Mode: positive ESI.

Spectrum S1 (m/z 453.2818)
453.2819 : 100 (C23H42NaO7+ precursor)
351.2511 : 11 (C19H36NaO4+ (loss of C4H6O3))
375.2510 : 7 (C21H36NaO4+ (loss of C2H6O3))
393.2625 : 6
110.0713 : 5
89.0597 : 3 (C4H9O2+)
156.0772 : 2
141.0658 : 2
81.0699 : 2 (C6H9+)
171.1374 : 1 (C10H19O2+)
95.0855 : 1 (C7H11+)
352.2549 : 1
67.0545 : 1 (C5H7+)
393.1512 : 1
133.0855 : 1
406.3040 : 1
83.0854 : 1 (C6H11+)
131.0855 : 1 (C10H11+)
Interpretation: Ion C23H42NaO7+, likely [M+Na]+ of C23H42O7; structure open. Confidence 0.97. Retention time: 274 s.

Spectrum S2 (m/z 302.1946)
256.1906 : 100 (C14H26NO3+ (loss of CH2O2))
238.1802 : 37 (C14H24NO2+ (loss of CH2O2 + H2O))
302.1955 : 23 (C15H28NO5+ precursor)
257.1939 : 8
86.0965 : 5 (C5H12N+)
143.1180 : 4
Interpretation: Ion C15H28NO5+, likely [M+H]+ of C15H27NO5; structure open. Confidence 0.95. Retention time: 163 s.

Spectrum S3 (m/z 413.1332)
89.0597 : 100
228.0715 : 57
250.0845 : 53
206.0583 : 45
192.0425 : 31
133.0858 : 24
184.0450 : 21 (C8H6F2N2O+•)
272.0971 : 20
170.0295 : 20 (C7H4F2N2O+•)
152.0594 : 19
179.0341 : 18
214.0554 : 17 (C6H13FNO4S+ (loss of C13H10FN))
153.0311 : 15 (C3H6FN2O4+)
157.0215 : 12 (C6H3F2N2O+)
139.0516 : 12 (C3H8FN2O3+)
87.0441 : 12 (C4H7O2+)
109.0049 : 11
265.0974 : 11
Interpretation: Level 4: C19H22F2N2O4S | [M+H]+. Retention time: 172 s.

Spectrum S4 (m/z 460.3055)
325.2521 : 100 (C23H33O+ (loss of C4H9NO4))
147.1168 : 63 (C11H15+)
371.2583 : 50 (C24H35O3+ (loss of C3H7NO2))
460.3055 : 50 (C27H42NO5+ precursor)
90.0549 : 38 (C3H8NO2+)
145.1011 : 31 (C11H13+)
353.2475 : 27 (C24H33O2+ (loss of C3H9NO3))
335.2368 : 16 (C24H31O+ (loss of C3H11NO4))
307.2412 : 15 (C23H31+ (loss of C4H11NO5))
442.2955 : 12 (C27H40NO4+ (loss of H2O))
326.2560 : 12
161.1325 : 11 (C12H17+)
203.1430 : 11 (C14H19O+)
89.0597 : 11
119.0855 : 11 (C9H11+)
199.1480 : 10 (C15H19+)
165.1273 : 10 (C11H17O+)
159.1168 : 9 (C12H15+)
Interpretation: Composition C27H42NO5+; not identified further. Likely class: Steroids and steroid derivatives. Confidence 0.99. Retention time: 300 s.

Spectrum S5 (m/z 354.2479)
143.1067 : 100 (C8H15O2+)
293.1354 : 77
294.1387 : 45
295.1509 : 32
93.0699 : 31 (C7H9+)
233.1152 : 19
109.1010 : 19 (C8H13+)
294.2416 : 17
95.0855 : 16 (C7H11+)
151.1114 : 15 (C10H15O+)
133.1013 : 14
107.0855 : 13 (C8H11+)
150.0914 : 13 (C9H12NO+)
81.0701 : 12 (C6H9+)
67.0546 : 11 (C5H7+)
135.1168 : 11 (C10H15+)
234.1190 : 10
89.0596 : 9 (C4H9O2+)
Interpretation: Ion C16H36NO7+, likely [M+NH4]+ of C16H32O7; structure open. Confidence 0.96. Retention time: 258 s.

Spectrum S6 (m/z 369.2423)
323.2367 : 100 (C23H31O+ (loss of CH2O2))
369.2427 : 39 (C24H33O3+ precursor)
145.1012 : 37 (C11H13+)
97.0648 : 30
199.1481 : 29 (C15H19+ (loss of C9H14O3))
109.0648 : 29 (C7H9O+)
351.2319 : 27 (C24H31O2+ (loss of H2O))
209.1325 : 16 (C16H17+ (loss of C8H16O3))
305.2258 : 16
197.1324 : 15 (C15H17+ (loss of C9H16O3))
95.0855 : 14 (C7H11+)
213.1638 : 13 (C16H21+ (loss of C8H12O3))
333.2214 : 13 (C24H29O+ (loss of 2 H2O))
163.1119 : 13 (C11H15O+)
324.2401 : 11
211.1482 : 11 (C16H19+ (loss of C8H14O3))
107.0855 : 11 (C8H11+)
223.1483 : 10
Interpretation: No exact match. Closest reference: 12-Ketolithocholic acid, CC(CCC(=O)O)C1CCC2C3CCC4CC(O)CCC4(C)C3CC(=O)C12C ([M+H-2H2O]+ 355.2632), shifted by +13.9793 (+O -H2). Ion formula C24H33O3+. The formula is firmer than the structure. Retention time: 305 s.

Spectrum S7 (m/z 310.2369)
310.2369 : 100 (C18H32NO3+ precursor)
292.2267 : 50 (C18H30NO2+ (loss of H2O))
286.9319 : 20
138.1277 : 8 (C9H16N+ (loss of C9H16O3))
268.9216 : 5
293.2318 : 4
258.9372 : 3
81.0702 : 2 (C6H9+)
109.1009 : 2 (C8H13+)
89.0598 : 2
67.0544 : 2 (C5H7+)
Interpretation: Composition C18H32NO3+; not identified further. Confidence 0.99. Retention time: 236 s.

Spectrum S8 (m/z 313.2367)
295.2262 : 100 (C18H31O3+ (loss of H2O))
277.2158 : 83 (C18H29O2+ (loss of 2 H2O))
141.1273 : 78 (C9H17O+ (loss of C9H16O3))
71.0858 : 42 (C5H11+)
85.0648 : 41 (C5H9O+)
109.1012 : 36 (C8H13+)
99.0804 : 34 (C6H11O+)
67.0546 : 33 (C5H7+)
81.0700 : 32 (C6H9+)
169.1223 : 32 (C10H17O2+ (loss of C8H16O2))
95.0855 : 29 (C7H11+)
125.0960 : 28 (C8H13O+ (loss of C10H20O3))
189.1120 : 28 (C9H17O4+ (loss of C9H16))
111.0804 : 28 (C7H11O+)
97.1012 : 27 (C7H13+)
135.1168 : 25 (C10H15+ (loss of C8H18O4))
93.0699 : 24 (C7H9+)
107.0855 : 24 (C8H11+)
Interpretation: Composition C18H33O4+; not identified further. Confidence 1.00. Retention time: 285 s.

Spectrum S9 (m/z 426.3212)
355.2633 : 100 (C24H35O2+ (loss of H9NO3))
373.2741 : 30 (C24H37O3+ (loss of 2 H2O + NH3))
285.2164 : 12
255.2425 : 12
356.2667 : 12
337.2532 : 8 (C24H33O+ (loss of H11NO4))
213.1637 : 8 (C16H21+)
245.1531 : 6
81.0700 : 6 (C6H9+)
114.0912 : 5
319.2418 : 5
241.2274 : 5
95.0855 : 5 (C7H11+)
109.1012 : 5 (C8H13+)
147.1169 : 5 (C11H15+)
159.1167 : 4 (C12H15+)
145.1014 : 4 (C11H13+)
107.0855 : 4 (C8H11+)
Interpretation: Composition C24H44NO5+; not identified further. Likely class: Steroids and steroid derivatives. Confidence 1.00. Retention time: 296 s.

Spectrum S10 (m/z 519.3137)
519.3142 : 100 (C24H48NaO10+ precursor)
447.2932 : 55
89.0598 : 27 (C4H9O2+)
133.0860 : 15
87.0441 : 8 (C4H7O2+)
448.2939 : 5
73.0287 : 5 (C3H5O2+)
177.1124 : 4 (C8H17O4+)
67.0546 : 3 (C5H7+)
163.0756 : 3 (C10H11O2+)
Interpretation: Ion C24H48NaO10+, likely [M+Na]+ of C24H48O10; structure open. Confidence 0.92. Retention time: 275 s.
Ranked candidates for C24H48O10 [M+Na]+: CCCCCCCOCCOCCOCCOCCOCCOCCOCCOCCC(=O)O, p=0.28; CCCCCCCCCCCC(=O)OCC(O)COCC(O)COCC(O)COCC(O)CO, p=0.05; CCCCCCC(OCC(O)CO)C(O)C(O)C(CCCCCCCC(=O)O)OCC(O)CO, p=0.04; not listed, p=0.63

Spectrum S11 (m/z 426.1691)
175.0866 : 100 (C10H11N2O+)
426.1693 : 47 (C22H25ClN5O2+ precursor)
147.0553 : 29 (C8H7N2O+)
Interpretation: Domperidone, Oc1nc2ccccc2n1CCCN1CCC(n2c(O)nc3cc(Cl)ccc32)CC1; C22H24ClN5O2, [M+H]+. No standard was run. Likely class: Benzimidazoles. Confidence 0.90. Retention time: 223 s.
Ranked candidates for C22H24ClN5O2 [M+H]+: Domperidone, Oc1nc2ccccc2n1CCCN1CCC(n2c(O)nc3cc(Cl)ccc32)CC1, p=0.90; not listed, p=0.10

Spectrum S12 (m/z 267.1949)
267.1949 : 100 (C16H27O3+ precursor)
249.1848 : 79 (C16H25O2+ (loss of H2O))
137.0962 : 60 (C9H13O+ (loss of C7H14O2))
57.0704 : 45 (C4H9+)
85.0649 : 41
123.0804 : 34 (C8H11O+ (loss of C8H16O2))
95.0855 : 34 (C7H11+ (loss of C9H16O3))
81.0701 : 25 (C6H9+ (loss of C10H18O3))
244.9360 : 22
93.0700 : 20 (C7H9+ (loss of C9H18O3))
67.0545 : 17 (C5H7+)
107.0855 : 15 (C8H11+ (loss of C8H16O3))
133.1011 : 14
147.1167 : 13 (C11H15+ (loss of C5H12O3))
79.0544 : 13 (C6H7+ (loss of C10H20O3))
121.1010 : 12 (C9H13+ (loss of C7H14O3))
55.0547 : 12 (C4H7+)
83.0857 : 12 (C6H11+ (loss of C10H16O3))
Interpretation: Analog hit: FA 18:2;O3 | [M+H-2H2O]+ | delta -26.0157 | -C2H2. That gives C16H27O3+. The formula is firmer than the structure. Retention time: 287 s.

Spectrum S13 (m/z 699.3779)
699.3779 : 100 (C30H60NaO16+ precursor)
89.0597 : 94 (C4H9O2+)
133.0860 : 41
87.0439 : 23 (C4H7O2+)
95.0490 : 14 (C6H7O+)
93.0698 : 8 (C7H9+)
81.0335 : 8 (C5H5O+)
447.3474 : 8 (C28H47O4+)
177.1115 : 7 (C8H17O4+)
131.0852 : 7 (C10H11+)
81.0699 : 6 (C6H9+)
79.0543 : 6 (C6H7+)
386.6568 : 6
83.0490 : 5 (C5H7O+)
121.0644 : 5 (C8H9O+)
109.0048 : 5
67.0544 : 4 (C5H7+)
91.0542 : 4 (C7H7+)
Interpretation: Ion C30H60NaO16+, likely [M+Na]+ of C30H60O16; structure open. Likely class: Organooxygen compounds. Another ion of the same compound would help confirm this. Confidence 0.91. Retention time: 212 s.

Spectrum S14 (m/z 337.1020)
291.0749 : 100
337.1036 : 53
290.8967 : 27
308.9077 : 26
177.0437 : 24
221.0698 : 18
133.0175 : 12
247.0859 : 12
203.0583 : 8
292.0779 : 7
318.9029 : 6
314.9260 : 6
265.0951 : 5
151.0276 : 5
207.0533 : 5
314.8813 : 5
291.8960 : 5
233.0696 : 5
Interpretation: No annotation. Retention time: 57 s.

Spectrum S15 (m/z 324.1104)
264.0895 : 100 (C13H15ClN3O+ (loss of C2H4O2))
324.1107 : 75 (C15H19ClN3O3+ precursor)
181.0971 : 49 (C9H13N2O2+ (loss of C6H6ClNO))
113.0596 : 19 (C6H9O2+)
221.0477 : 17 (C11H10ClN2O+ (loss of C4H9NO2))
164.0706 : 11 (C9H10NO2+ (loss of C6H9ClN2O))
265.0925 : 8
156.1020 : 7 (C8H14NO2+ (loss of C7H5ClN2O))
163.0866 : 6 (C9H11N2O+ (loss of C6H8ClNO2))
235.0632 : 6 (C12H12ClN2O+ (loss of C3H7NO2))
182.0812 : 6 (C9H12NO3+ (loss of C6H7ClN2))
89.0597 : 6
Interpretation: Ion C15H19ClN3O3+, likely [M+H]+ of C15H18ClN3O3; structure open. Likely class: Benzimidazoles. Confidence 0.96. Retention time: 166 s.

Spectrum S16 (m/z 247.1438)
188.0707 : 100 (C11H10NO2+ (loss of C3H9N))
146.0601 : 45 (C9H8NO+ (loss of C5H11NO))
60.0812 : 44 (C3H10N+ (loss of C11H9NO2))
156.0807 : 37 (C11H10N+ (loss of C3H9NO2))
201.1596 : 23
86.0965 : 19 (C5H12N+ (loss of C9H7NO2))
84.9598 : 16
219.0181 : 14
145.1334 : 13
247.1440 : 13 (C14H19N2O2+ precursor)
201.0068 : 13
230.9300 : 12
221.9245 : 11
144.0808 : 10 (C10H10N+ (loss of C4H9NO2))
174.0915 : 10 (C11H12NO+ (loss of C3H7NO))
230.0819 : 8
56.9653 : 8
128.1066 : 8 (C7H14NO+ (loss of C7H5NO))
Interpretation: Composition C14H19N2O2+; not identified further. Confidence 0.99. Retention time: 77 s.

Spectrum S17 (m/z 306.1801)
306.1809 : 100 (C16H24N3O3+ precursor)
289.1542 : 37 (C16H21N2O3+ (loss of NH3))
167.0816 : 23 (C8H11N2O2+ (loss of C8H13NO))
149.0711 : 15 (C8H9N2O+ (loss of C8H15NO2))
138.0914 : 13 (C8H12NO+ (loss of C8H12N2O2))
181.0972 : 6 (C9H13N2O2+ (loss of C7H11NO))
261.1227 : 6 (C14H17N2O3+ (loss of C2H7N))
169.0973 : 6 (C8H13N2O2+ (loss of C8H11NO))
260.1146 : 6 (C14H16N2O3+•)
232.1207 : 6 (C13H16N2O2+•)
193.0651 : 5
271.1441 : 5 (C16H19N2O2+ (loss of H2O + NH3))
261.1591 : 5 (C15H21N2O2+ (loss of CH3NO))
243.1127 : 4 (C14H15N2O2+ (loss of C2H9NO))
290.1576 : 3
168.0894 : 2
262.1673 : 2
246.1363 : 2
Interpretation: Tentative composition C16H24N3O3+. Confidence 0.86. Retention time: 177 s.

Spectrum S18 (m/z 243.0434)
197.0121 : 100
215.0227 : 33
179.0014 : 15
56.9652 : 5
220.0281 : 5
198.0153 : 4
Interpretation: No annotation. Retention time: 170 s.

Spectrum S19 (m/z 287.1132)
287.1133 : 100 (C14H15N4O3+ precursor)
243.0874 : 29 (C12H11N4O2+ (loss of C2H4O))
244.1087 : 10 (C13H14N3O2+ (loss of HNCO))
173.1072 : 9 (C11H13N2+ (loss of C3H2N2O3))
172.0869 : 9 (C10H10N3+ (loss of C4H5NO3))
216.0770 : 4 (C11H10N3O2+ (loss of C3H5NO))
216.1126 : 3 (C12H14N3O+ (loss of C2HNO2))
200.0817 : 3 (C11H10N3O+ (loss of C3H5NO2))
269.1029 : 3 (C14H13N4O2+ (loss of H2O))
198.1024 : 2 (C12H12N3+ (loss of C2H3NO3))
189.1018 : 1 (C11H13N2O+ (loss of C3H2N2O2))
270.0858 : 1
Interpretation: Composition C14H15N4O3+; not identified further. Likely class: Pteridines and derivatives. Confidence 1.00. Retention time: 159 s.

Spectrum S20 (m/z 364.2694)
189.1121 : 100 (C9H17O4+ (loss of C9H21NO2))
277.2158 : 87
125.0962 : 80 (C8H13O+)
97.1012 : 66 (C7H13+)
107.0855 : 52 (C8H11+)
81.0700 : 40 (C6H9+)
109.1012 : 34 (C8H13+)
67.0546 : 33 (C5H7+)
83.0857 : 33 (C6H11+)
173.1176 : 33 (C9H17O3+ (loss of C9H21NO3))
55.0547 : 29 (C4H7+)
93.0699 : 29 (C7H9+)
149.1327 : 28 (C11H17+)
95.0855 : 27 (C7H11+)
79.0544 : 22 (C6H7+)
71.0858 : 21 (C5H11+)
171.1018 : 21 (C9H15O3+ (loss of C9H23NO3))
99.0805 : 21 (C6H11O+)
Interpretation: Ion C18H38NO6+, likely [M+NH4]+ of C18H34O6; structure open. Confidence 0.94. Retention time: 279 s.

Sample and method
Species: Homo sapiens
Instrument: Q Exactive
Study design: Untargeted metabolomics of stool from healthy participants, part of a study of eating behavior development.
Method: C18 RP-UHPLC, Q Exactive, positive mode
Extract: ethanol-water (9:1)
Material: stool
Clinical group: healthy
Dataset: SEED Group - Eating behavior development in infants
